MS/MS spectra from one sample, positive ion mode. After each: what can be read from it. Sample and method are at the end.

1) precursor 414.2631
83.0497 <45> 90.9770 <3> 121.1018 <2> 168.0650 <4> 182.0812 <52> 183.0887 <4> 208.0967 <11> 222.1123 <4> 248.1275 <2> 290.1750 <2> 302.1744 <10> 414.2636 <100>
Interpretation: Ion formula C25H36NO4+; adduct and structure open. Likely class: Prenol lipids. Estimated probability 1.00. tR 550 s.
Peak formulas, by exact mass: m/z 414.2636 precursor; m/z 302.1744 C18H24NO3+; m/z 290.1750 C17H24NO3+; m/z 248.1275 C14H18NO3+; m/z 222.1123 C12H16NO3+; m/z 208.0967 C11H14NO3+; m/z 182.0812 C9H12NO3+; m/z 168.0650 C8H10NO3+; m/z 121.1018 C9H13+; m/z 83.0497 C5H7O+

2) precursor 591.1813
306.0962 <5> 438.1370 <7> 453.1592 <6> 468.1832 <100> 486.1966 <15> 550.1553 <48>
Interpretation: Unknown. tR 549 s.

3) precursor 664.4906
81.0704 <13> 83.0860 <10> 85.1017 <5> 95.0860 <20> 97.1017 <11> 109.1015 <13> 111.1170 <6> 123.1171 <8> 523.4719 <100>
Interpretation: [M+H]+ of PE 30:0, C35H70NO8P (rule-based lipid annotation). Sum composition; the individual chains are not resolved. tR 534 s.
Peak formulas, by exact mass: m/z 523.4719 C33H63O4+; m/z 123.1171 C9H15+; m/z 111.1170 C8H15+; m/z 109.1015 C8H13+; m/z 97.1017 C7H13+; m/z 95.0860 C7H11+; m/z 85.1017 C6H13+; m/z 83.0860 C6H11+; m/z 81.0704 C6H9+

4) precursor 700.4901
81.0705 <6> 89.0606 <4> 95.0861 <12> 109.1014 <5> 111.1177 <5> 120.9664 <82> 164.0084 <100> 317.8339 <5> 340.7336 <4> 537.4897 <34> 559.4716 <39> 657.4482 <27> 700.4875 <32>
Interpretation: C36H72NNaO8P+; most likely C36H72NO8P as [M+Na]+. No structure assigned. Likely class: Glycerophospholipids. Estimated probability 0.99. tR 536 s.
Peak formulas, by exact mass: m/z 700.4875 precursor; m/z 657.4482 C34H67NaO8P+; m/z 559.4716 C34H64NaO4+; m/z 537.4897 C34H65O4+; m/z 164.0084 C2H8NNaO4P+; m/z 111.1177 C8H15+; m/z 109.1014 C8H13+; m/z 95.0861 C7H11+; m/z 81.0705 C6H9+

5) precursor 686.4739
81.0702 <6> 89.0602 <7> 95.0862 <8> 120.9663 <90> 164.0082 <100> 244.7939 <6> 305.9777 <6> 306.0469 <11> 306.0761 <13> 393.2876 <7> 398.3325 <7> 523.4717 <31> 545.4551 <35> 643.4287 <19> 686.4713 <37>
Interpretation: C35H70NNaO8P+; most likely C35H70NO8P as [M+Na]+. No structure assigned. Likely class: Glycerophospholipids. Estimated probability 0.93. tR 536 s.
Peak formulas, by exact mass: m/z 686.4713 precursor; m/z 643.4287 C33H65NaO8P+; m/z 545.4551 C33H62NaO4+; m/z 164.0082 C2H8NNaO4P+; m/z 95.0862 C7H11+; m/z 81.0702 C6H9+

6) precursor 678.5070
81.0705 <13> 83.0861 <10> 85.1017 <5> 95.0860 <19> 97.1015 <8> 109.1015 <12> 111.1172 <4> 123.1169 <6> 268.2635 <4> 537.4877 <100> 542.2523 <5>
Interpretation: Level 3: PE 31:0 | C36H72NO8P | [M+H]+. tR 535 s.
Peak formulas, by exact mass: m/z 537.4877 C34H65O4+; m/z 268.2635 C17H34NO+; m/z 123.1169 C9H15+; m/z 111.1172 C8H15+; m/z 109.1015 C8H13+; m/z 97.1015 C7H13+; m/z 95.0860 C7H11+; m/z 85.1017 C6H13+; m/z 83.0861 C6H11+; m/z 81.0705 C6H9+

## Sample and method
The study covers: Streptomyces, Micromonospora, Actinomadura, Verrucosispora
MS platform: Q Exactive
Study design: Marine actinomycete strains isolated from sediments were cultured under identical conditions and their ethyl acetate crude extracts profiled by untargeted LC-MS/MS. The study compares metabolite profiles across strains and genera to assess the influence of taxonomy.
Material: bacterial culture crude extract
Medium: medium A1
Time: 7 days
Extract: ethyl acetate
Method: Q Exactive, C18, positive mode
Strain: PTE-061
Study: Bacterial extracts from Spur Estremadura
